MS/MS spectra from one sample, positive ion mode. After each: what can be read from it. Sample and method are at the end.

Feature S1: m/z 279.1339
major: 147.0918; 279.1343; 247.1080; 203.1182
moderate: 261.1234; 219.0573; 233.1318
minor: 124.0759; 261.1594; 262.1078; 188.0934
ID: Composition C14H19N2O4+; not identified further. Confidence 0.95. Eluted at 3.3 min.
Annotated peaks: m/z 279.1343 C14H19N2O4+ (precursor); m/z 262.1078 C14H16NO4+ (NH3 lost); m/z 261.1234 C14H17N2O3+ (H2O lost); m/z 247.1080 C13H15N2O3+ (CH4O lost); m/z 203.1182 C12H15N2O+ (C2H4O3 lost); m/z 147.0918 C9H11N2+; m/z 124.0759 C7H10NO+

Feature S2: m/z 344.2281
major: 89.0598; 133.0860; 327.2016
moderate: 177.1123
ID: heptaethylene glycol, OCCOCCOCCOCCOCCOCCOCCO; C14H30O8, [M+NH4]+. No standard was run. Class: Organooxygen compounds. Confidence 0.96. Eluted at 3.3 min.
Structure candidates for C14H30O8 [M+NH4]+, most likely first: heptaethylene glycol, OCCOCCOCCOCCOCCOCCOCCO, p=96%; not listed, p=4%
Annotated peaks: m/z 327.2016 C14H31O8+ (NH3 lost); m/z 177.1123 C8H17O4+ (piece *CCOCCOCCOCCO); m/z 89.0598 C4H9O2+ (piece *CCOCCO)

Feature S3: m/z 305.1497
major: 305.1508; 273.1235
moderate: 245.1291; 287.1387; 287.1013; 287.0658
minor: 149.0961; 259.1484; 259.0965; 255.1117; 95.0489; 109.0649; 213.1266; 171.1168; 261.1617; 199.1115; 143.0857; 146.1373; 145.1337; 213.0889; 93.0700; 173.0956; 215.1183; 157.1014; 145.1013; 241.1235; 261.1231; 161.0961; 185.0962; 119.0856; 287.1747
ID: Composition C16H21N2O4+; not identified further. Confidence 0.93. Eluted at 3.4 min.
Annotated peaks: m/z 305.1508 C16H21N2O4+ (precursor); m/z 287.1387 C16H19N2O3+ (H2O lost); m/z 273.1235 C15H17N2O3+ (CH4O lost); m/z 261.1231 C14H17N2O3+ (C2H4O lost); m/z 259.0965 C15H15O4+ (CH6N2 lost); m/z 245.1291 C14H17N2O2+ (C2H4O2 lost); m/z 215.1183 C13H15N2O+ (C3H6O3 lost); m/z 199.1115 C14H15O+; m/z 185.0962 C13H13O+; m/z 173.0956 C12H13O+; m/z 171.1168 C13H15+; m/z 161.0961 C11H13O+; m/z 157.1014 C12H13+; m/z 149.0961 C10H13O+; m/z 143.0857 C11H11+; m/z 119.0856 C9H11+; m/z 109.0649 C7H9O+; m/z 95.0489 C6H7O+; m/z 93.0700 C7H9+

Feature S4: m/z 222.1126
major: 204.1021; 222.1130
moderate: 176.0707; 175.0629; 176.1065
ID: Composition C12H16NO3+; not identified further. Confidence 1.00. Eluted at 3.4 min.
Annotated peaks: m/z 222.1130 C12H16NO3+ (precursor); m/z 204.1021 C12H14NO2+ (H2O lost); m/z 176.1065 C11H14NO+ (CH2O2 lost); m/z 176.0707 C10H10NO2+ (C2H6O lost); m/z 175.0629 C10H9NO2+•

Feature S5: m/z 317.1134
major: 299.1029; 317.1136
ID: Composition C16H17N2O5+; not identified further. Confidence 0.98. Eluted at 3.4 min.
Annotated peaks: m/z 317.1136 C16H17N2O5+ (precursor); m/z 299.1029 C16H15N2O4+ (H2O lost)

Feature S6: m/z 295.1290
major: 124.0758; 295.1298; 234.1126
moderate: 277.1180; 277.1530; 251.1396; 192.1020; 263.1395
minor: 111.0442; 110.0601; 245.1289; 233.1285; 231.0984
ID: Composition C14H19N2O5+; not identified further. Confidence 0.99. Eluted at 3.4 min.
Annotated peaks: m/z 295.1298 C14H19N2O5+ (precursor); m/z 277.1180 C14H17N2O4+ (H2O lost); m/z 251.1396 C13H19N2O3+ (CO2 lost); m/z 234.1126 C13H16NO3+ (CH3NO2 lost); m/z 233.1285 C13H17N2O2+ (CH2O3 lost); m/z 231.0984 C9H15N2O5+ (C5H4 lost); m/z 192.1020 C11H14NO2+; m/z 124.0758 C7H10NO+; m/z 111.0442 C6H7O2+; m/z 110.0601 C6H8NO+

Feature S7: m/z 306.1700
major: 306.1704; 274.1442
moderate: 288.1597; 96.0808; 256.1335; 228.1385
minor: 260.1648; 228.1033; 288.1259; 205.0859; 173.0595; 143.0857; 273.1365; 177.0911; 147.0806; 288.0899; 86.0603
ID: Likely formula C17H23NO4 ([M+H]+, ion C17H24NO4+). Confidence 0.88. Eluted at 3.5 min.
Annotated peaks: m/z 306.1704 C17H24NO4+ (precursor); m/z 288.1597 C17H22NO3+ (H2O lost); m/z 274.1442 C16H20NO3+ (CH4O lost); m/z 260.1648 C16H22NO2+ (CH2O2 lost); m/z 256.1335 C16H18NO2+ (CH6O2 lost); m/z 228.1385 C15H18NO+ (C2H6O3 lost); m/z 205.0859 C12H13O3+; m/z 177.0911 C11H13O2+; m/z 173.0595 C11H9O2+; m/z 147.0806 C10H11O+; m/z 143.0857 C11H11+; m/z 96.0808 C6H10N+; m/z 86.0603 C4H8NO+

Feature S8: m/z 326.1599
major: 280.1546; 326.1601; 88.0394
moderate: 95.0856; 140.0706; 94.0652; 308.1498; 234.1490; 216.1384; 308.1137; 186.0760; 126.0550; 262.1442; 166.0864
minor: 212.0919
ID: Level 3: related to the [M+H]+ ion of 3-Pyrrolidineacetic acid, 2-carboxy-4-[(1Z,3E,5R)-5-carboxy-1-methyl-1,3-hexadien-1-yl]-, (2S,3S,4S)-, CC(=CC=CC(C)C(=O)O)C1CNC(C(=O)O)C1CC(=O)O, with +CH2 (+14.0157 Da). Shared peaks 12, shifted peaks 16. Formula C16H23NO6, [M+H]+. The formula is firmer than the structure. Eluted at 3.5 min.
Annotated peaks: m/z 326.1601 C16H24NO6+ (precursor); m/z 308.1498 C16H22NO5+ (H2O lost); m/z 280.1546 C15H22NO4+ (CH2O2 lost); m/z 262.1442 C15H20NO3+ (CH2O2 + H2O lost); m/z 234.1490 C14H20NO2+ (C2H4O4 lost); m/z 216.1384 C14H18NO+; m/z 212.0919 C10H14NO4+; m/z 186.0760 C8H12NO4+; m/z 166.0864 C9H12NO2+; m/z 140.0706 C7H10NO2+; m/z 126.0550 C6H8NO2+; m/z 95.0856 C7H11+; m/z 94.0652 C6H8N+; m/z 88.0394 C3H6NO2+

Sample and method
Source given for the study: environmental samples
MS platform: Q Exactive
Extract: solid phase extraction (PPL), methanol
Method: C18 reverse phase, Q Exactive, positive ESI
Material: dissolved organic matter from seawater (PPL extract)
Study: Lab ETNP 2017 and 2018
